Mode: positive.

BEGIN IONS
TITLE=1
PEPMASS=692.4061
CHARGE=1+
87.045 18 C4H7O2+
89.061 45 C4H9O2+
99.045 18 C5H7O2+
111.045 17 C6H7O2+
131.070 11 C6H11O3+
133.087 100
155.071 43 C8H11O3+
173.083 12 C8H13O4+
177.113 40 C8H17O4+
199.097 12 C10H15O4+
305.161 15 C14H25O7+
675.378 69
676.384 26
692.404 28 precursor
END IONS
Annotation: C30H62NO16+; most likely C30H58O16 as [M+NH4]+. No structure assigned. RT = 3.9 min.
Possible structures for C30H58O16 [M+NH4]+ (probability): OCCOCCOCCOCCOCCOCCOC1COC2C(OCCOCCOCCOCCOCCOCCO)COC12 (in silico) (0.08); O=C(O)CCCCC(=O)OCCOCCOCCOCCOCCOCCOCCOCCOCCOCCOCCOCCO (0.04); O=C(CCCCC(=O)OCCOCCOCCOCCOCCOCCO)OCCOCCOCCOCCOCCOCCO (in silico) (0.03); none of these (0.85)

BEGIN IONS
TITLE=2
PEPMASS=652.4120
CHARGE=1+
89.060 37 C4H9O2+
90.062 3
131.074 4
133.087 100
134.092 6
175.098 5 C8H15O4+
177.113 38 C8H17O4+
178.118 5
221.137 9
265.165 5
337.106 4
635.385 26
636.385 9
652.405 11
END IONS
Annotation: Formula C28H58O15, ion [M+NH4]+. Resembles HO-PEG14-OH (OCCOCCOCCOCCOCCOCCOCCOCCOCCOCCOCCOCCOCCOCCO) but not peak for peak; possibly an isomer. RT = 4.0 min

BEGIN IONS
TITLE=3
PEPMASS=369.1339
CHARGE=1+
117.034 12 C8H5O+
136.053 4
137.059 3 C8H9O2+
145.029 72 C9H5O2+
146.033 8
149.061 10 C9H9O2+
151.076 6 C9H11O2+
161.060 10 C10H9O2+
177.055 100 C10H9O3+ (C11H12O3 lost)
178.058 8
225.092 3 C15H13O2+ (C6H8O4 lost)
253.086 11 C16H13O3+ (C5H8O3 lost)
285.113 12 C17H17O4+ (C4H4O2 lost)
END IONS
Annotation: Level 2: curcumin | C21H20O6 | [M+H]+ | C(C(=O)C=Cc1ccc(O)c(OC)c1)C(=O)C=Cc1ccc(O)c(OC)c1 Could also be COc1cc(C=CC(=O)C=C(O)C=Cc2ccc(O)c(OC)c2)ccc1O. (Diarylheptanoids). RT = 5.1 min

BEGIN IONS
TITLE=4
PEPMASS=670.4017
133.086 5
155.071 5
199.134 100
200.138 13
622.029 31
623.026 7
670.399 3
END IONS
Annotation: Unknown. RT = 5.2 min

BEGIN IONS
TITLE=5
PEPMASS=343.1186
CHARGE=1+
281.082 12 C17H13O4+ (C2H6O2 lost)
282.090 41 C17H14O4+•
283.093 7
285.077 12 C16H13O5+ (C3H6O lost)
297.076 8 C17H13O5+ (C2H6O lost)
299.091 28 C17H15O5+ (C2H4O lost)
309.078 17 C18H13O5+ (CH6O lost)
310.086 20 C18H14O5+•
311.091 12
313.071 100 C17H13O6+ (C2H6 lost)
314.075 19
327.087 24 C18H15O6+ (CH4 lost)
328.097 16 C18H16O6+•
343.117 54 precursor
END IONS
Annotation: Neutral formula C19H18O6 ([M+H]+); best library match Scutellarein tetramethyl ether, SMILES COc1ccc(-c2cc(=O)c3c(OC)c(OC)c(OC)cc3o2)cc1. Alternative with the same formula: zapotin (COc1cccc(OC)c1-c1cc(=O)c2c(OC)c(OC)ccc2o1). Class: Phenylpropanoids and polyketides / Flavonoids. RT = 5.8 min

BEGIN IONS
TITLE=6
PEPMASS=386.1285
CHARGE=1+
108.046 5
125.057 8
156.009 6
202.099 7 C11H12N3O+ (C7H8N2O2S lost)
215.095 6 C11H11N4O+ (C7H9NO2S lost)
229.109 100 C12H13N4O+ (C6H7NO2S lost)
230.116 48
231.123 39 C15H19S+ (C3HN5O3 lost)
232.115 6
293.066 10
320.147 9
386.131 52 precursor
END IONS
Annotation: C18H20N5O3S+; most likely C18H19N5O3S as [M+H]+. No structure assigned. Class: Benzene and substituted derivatives. RT = 5.9 min.
Possible structures for C18H19N5O3S [M+H]+ (probability): Nc1ccc(S(=O)(=O)Nc2nc3ccccc3nc2N2CCOCC2)cc1 (0.11); none of these (0.89)

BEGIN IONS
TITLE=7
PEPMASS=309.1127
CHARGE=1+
91.053 6
107.050 6 C7H7O+
119.050 26 C8H7O+ (piece *C=Cc1ccc(O)cc1)
131.000 4
131.050 4 C9H7O+ (C10H10O3 lost)
147.044 100 C9H7O2+ coumaroyl acylium
147.071 5
148.053 4
149.012 7
189.054 6
225.093 18 C15H13O2+ (C4H4O2 lost)
END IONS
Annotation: Neutral formula C19H16O4 ([M+H]+); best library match Bisdemethoxycurcumin, SMILES O=C(C=Cc1ccc(O)cc1)CC(=O)C=Cc1ccc(O)cc1. Compound class: Diarylheptanoids. RT = 6.0 min

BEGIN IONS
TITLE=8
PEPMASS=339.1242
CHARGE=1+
117.034 5 C8H5O+
119.049 12 C8H7O+ (piece *C=Cc1ccc(O)cc1)
131.050 12 C9H7O+
137.059 4
145.029 35 C9H5O2+ (C11H14O3 lost)
147.045 100 C9H7O2+ coumaroyl acylium
148.048 10
149.060 5 C9H9O2+ (C11H10O3 lost)
151.076 6 C9H11O2+ (C11H8O3 lost)
177.055 55 C10H9O3+ feruloyl acylium
178.060 4
195.082 8 C14H11O+ (C6H8O4 lost)
223.076 21 C15H11O2+ (C5H8O3 lost)
255.102 23 C16H15O3+ (C4H4O2 lost)
END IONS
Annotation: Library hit: Demethoxycurcumin; C20H18O5; [M+H]+; COc1cc(C=CC(=O)CC(=O)C=Cc2ccc(O)cc2)ccc1O. Class: Phenylpropanoids and polyketides > Diarylheptanoids. RT = 6.1 min

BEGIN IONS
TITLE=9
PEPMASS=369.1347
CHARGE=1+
117.034 10 C8H5O+
136.053 6
137.060 5 C8H9O2+
145.029 63 C9H5O2+
146.034 8
149.060 9 C9H9O2+
151.076 7 C9H11O2+
161.061 18 C10H9O2+
177.055 100 C10H9O3+ (C11H12O3 lost)
178.058 11
219.065 5 C12H11O4+ (C9H10O2 lost)
225.092 7 C15H13O2+ (C6H8O4 lost)
253.086 19 C16H13O3+ (C5H8O3 lost)
285.113 21 C17H17O4+ (C4H4O2 lost)
END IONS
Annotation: Putatively curcumin (C21H20O6, [M+H]+): COc1cc(C=CC(=O)CC(=O)C=Cc2ccc(O)c(OC)c2)ccc1O The spectrum does not separate it from COc1cc(C=CC(=O)C=C(O)C=Cc2ccc(O)c(OC)c2)ccc1O. Belongs to Diarylheptanoids. RT = 6.2 min

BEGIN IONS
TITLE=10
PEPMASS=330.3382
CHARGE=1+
70.067 1
71.086 1
88.077 4
102.092 1
106.088 7
149.012 1
149.059 2
167.024 1
268.304 1
286.310 3
312.327 14 C20H42NO+ (H2O lost)
313.331 3
330.338 100 precursor
END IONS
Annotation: The ion is C20H44NO2+. Class: Fatty Acyls. RT = 7.1 min

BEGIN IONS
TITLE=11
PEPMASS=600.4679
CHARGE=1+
89.061 32 C4H9O2+
131.072 3
133.086 100
134.091 7
177.115 37 C11H15NO+•
178.115 3
221.139 7 C10H21O5+
265.166 4 C12H25O6+
283.177 5 C12H27O7+
327.202 8 C14H31O8+
371.226 7
415.255 58 C18H39O10+ (C12H27N lost)
416.253 13 C17H38NO10+ (C13H28 lost)
600.460 7
END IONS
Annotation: The ion is C30H66NO10+. Class: Organooxygen compounds. RT = 7.7 min

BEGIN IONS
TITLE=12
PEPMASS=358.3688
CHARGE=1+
70.065 1
88.077 4
102.094 1
106.087 5
296.333 1 C20H42N+ (C2H6O2 lost)
314.341 2
340.358 10 C22H46NO+ (H2O lost)
341.365 3
358.369 100 precursor
END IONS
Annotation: The ion is C22H48NO2+. RT = 7.8 min

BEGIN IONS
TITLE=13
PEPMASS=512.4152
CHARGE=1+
89.061 42 C4H9O2+
133.087 100
134.091 4
177.113 25 C8H17O4+
178.116 3
221.140 8 C10H21O5+
239.150 4 C10H23O6+
283.177 8 C12H27O7+
327.202 37 C14H31O8+ (C12H27N lost)
328.204 5
END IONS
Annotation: C26H58NO8+; most likely C26H54O8 as [M+NH4]+. No structure assigned. Class: Organooxygen compounds. RT = 7.8 min.
Possible structures for C26H54O8 [M+NH4]+ (probability): Dodecylheptaglycol, CCCCCCCCCCCCOCCOCCOCCOCCOCCOCCOCCO (0.38); CCCCCCCCCCC(C)OCCOCCOCCOCCOCCOCCOCCO (in silico) (0.04); CCCCCCCC(CCCC)OCCOCCOCCOCCOCCOCCOCCO (0.04); none of these (0.54)

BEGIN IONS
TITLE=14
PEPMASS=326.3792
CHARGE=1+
184.207 2 C12H26N+ (C10H22 lost)
186.224 20 C12H28N+ (C10H20 lost)
187.226 2
326.379 100 precursor
END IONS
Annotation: Didecyl-dimethylammonium, CCCCCCCCCC[N+](C)(C)CCCCCCCCCC or a close isomer (C22H48N, [M]+). Class: Organonitrogen compounds. RT = 7.9 min.
Possible structures for C22H48N [M]+ (probability): Didecyl-dimethylammonium, CCCCCCCCCC[N+](C)(C)CCCCCCCCCC (0.96); none of these (0.04)

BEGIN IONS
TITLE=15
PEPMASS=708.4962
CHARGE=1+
89.060 12
133.088 15
177.112 13
184.074 100 C5H15NO4P+
255.231 23
265.256 10
283.265 64 C18H35O2+
284.269 16
309.280 100 C20H37O2+
310.285 19
525.291 9
705.923 17
706.748 13
708.497 81 precursor
END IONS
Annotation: Level 3: PC O-32:6 | C40H70NO7P | [M+H]+. RT = 8.1 min

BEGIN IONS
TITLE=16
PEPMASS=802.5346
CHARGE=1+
86.098 8 C5H12N+
146.983 77 C2H5NaO4P+
184.074 69
313.275 13 C19H37O3+
597.488 21
598.492 11
619.470 97
620.473 43
621.479 10
623.502 7
743.463 74 C41H69NaO8P+ (C3H9N lost)
744.464 35
745.467 9
802.536 100 precursor
END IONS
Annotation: C44H78NNaO8P+; most likely C44H78NO8P as [M+Na]+. No structure assigned. Class: Glycerophospholipids. RT = 8.9 min

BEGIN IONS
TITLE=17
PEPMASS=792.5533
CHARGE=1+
184.074 100 C5H15NO4P+
185.077 7
196.076 6 C13H10NO+
789.534 12
790.572 16
792.552 9 precursor
END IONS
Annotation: The ion is C45H79NO8P+. Class: Glycerophospholipids. RT = 8.9 min

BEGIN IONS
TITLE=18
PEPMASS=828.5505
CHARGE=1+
86.098 6 C5H12N+
146.982 41 C2H5NaO4P+
164.994 4 C2H7NaO5P+
184.075 21
513.237 4
623.503 19
624.506 9
645.486 88
646.489 39
647.491 10
769.478 75 C43H71NaO8P+ (C3H9N lost)
770.481 38 C42H70NNaO8P+ (C4H10 lost)
771.485 10
828.551 100 precursor
END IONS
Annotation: The ion is C46H80NNaO8P+. Class: Glycerophospholipids. RT = 9.3 min

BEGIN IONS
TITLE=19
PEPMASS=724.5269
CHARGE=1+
119.087 8 C9H11+
121.102 6 C9H13+
157.103 5
175.147 5
184.074 100 C5H15NO4P+
185.075 13
203.178 7
266.288 6
279.271 13 C19H35O+
361.275 76 C23H37O3+
362.279 17
364.263 21 C18H39NO4P+
583.510 6 C39H67O3+ (C2H8NO4P lost)
584.522 5 C35H71NO3P+ (C6H4O4 lost)
END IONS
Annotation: The ion is C41H75NO7P+. Class: Glycerophospholipids. RT = 9.4 min

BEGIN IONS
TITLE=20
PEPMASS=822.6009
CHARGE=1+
184.074 100 C5H15NO4P+
185.077 6
196.074 11 C6H15NO4P+
645.487 8 C36H70O7P+ (C11H15NO lost)
769.475 4
822.601 13 precursor
END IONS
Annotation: Tentative composition C47H85NO8P+. RT = 9.7 min

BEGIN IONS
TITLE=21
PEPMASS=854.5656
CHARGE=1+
86.096 7 C5H12N+
146.983 50 C2H5NaO4P+
164.992 5 C2H7NaO5P+
184.074 34
513.237 4
649.518 19
650.521 9
671.502 92
672.504 47
673.510 11
795.492 74
796.496 35
797.498 11
854.566 100 precursor
END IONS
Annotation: C48H82NNaO8P+; most likely C48H82NO8P as [M+Na]+. No structure assigned. Class: Glycerophospholipids. RT = 9.7 min

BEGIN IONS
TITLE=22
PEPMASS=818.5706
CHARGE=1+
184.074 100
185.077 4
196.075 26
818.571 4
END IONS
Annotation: The ion is C45H82NNaO8P+. Class: Glycerophospholipids. Another ion of the same compound would help confirm this. RT = 9.7 min

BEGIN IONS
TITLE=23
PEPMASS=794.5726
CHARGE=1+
184.074 100 C5H15NO4P+
185.078 6
651.534 38
652.538 18
653.545 4
794.572 9 precursor
END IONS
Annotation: The ion is C45H81NO8P+. Class: Glycerophospholipids. RT = 9.9 min

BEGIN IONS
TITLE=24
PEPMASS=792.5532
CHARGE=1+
184.074 100 C5H15NO4P+
185.077 7
651.534 47
652.537 25
653.542 5
END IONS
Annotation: The ion is C45H79NO8P+. Class: Glycerophospholipids. RT = 9.9 min

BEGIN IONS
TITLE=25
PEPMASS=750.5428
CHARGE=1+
184.075 100 C5H15NO4P+
185.079 8
307.301 17 C21H39O+
359.260 71 C23H35O3+
360.262 14
361.276 14 C23H37O3+
387.290 30 C25H39O3+
392.294 17 C20H43NO4P+
563.371 8
575.506 9 C37H67O4+ (C6H10NO3P lost)
605.550 11
606.552 22 C38H72NO4+ (C5H5O3P lost)
609.524 10
610.536 8 C37H73NO3P+ (C6H4O4 lost)
END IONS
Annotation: The ion is C43H77NO7P+. Class: Glycerophospholipids. RT = 10.0 min

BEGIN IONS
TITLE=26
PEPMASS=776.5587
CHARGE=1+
119.087 4 C9H11+
121.102 4
135.119 3
184.074 40 C5H15NO4P+
294.318 6 C20H40N+
307.303 13 C21H39O+
308.302 4
354.281 4
385.275 100
386.279 26
387.279 3
392.293 18 C20H43NO4P+
635.541 6
636.542 5
END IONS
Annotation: The ion is C45H79NO7P+. Class: Glycerophospholipids. RT = 10.6 min

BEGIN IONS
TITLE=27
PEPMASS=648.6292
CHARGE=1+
236.240 8 C16H30N+
252.269 14 C17H34N+
264.269 100 C18H34N+
265.273 16
282.280 21 C18H36NO+
283.282 5
337.104 3
612.609 4 C42H78NO+ (2 H2O lost)
630.617 10
631.615 5
END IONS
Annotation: Level 3: Cer 18:1;O2/24:1 | C42H81NO3 | [M+H]+. RT = 11.8 min

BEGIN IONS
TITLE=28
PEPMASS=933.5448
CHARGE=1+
283.020 100 C6H13NaO9P+
284.024 6
651.536 14
652.540 14
653.540 6
673.518 20
674.520 8
933.544 43 precursor
END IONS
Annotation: [M+Na]+ of PI 40:6, C49H83O13P. RT = 13.2 min

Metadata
Source given for the study: food metagenome
Instrument: maXis
Method: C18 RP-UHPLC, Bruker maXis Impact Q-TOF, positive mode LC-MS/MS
Extract: ethanol
Material: food and beverage
Dataset: Global Foodomics dataset 3500
Tags: food
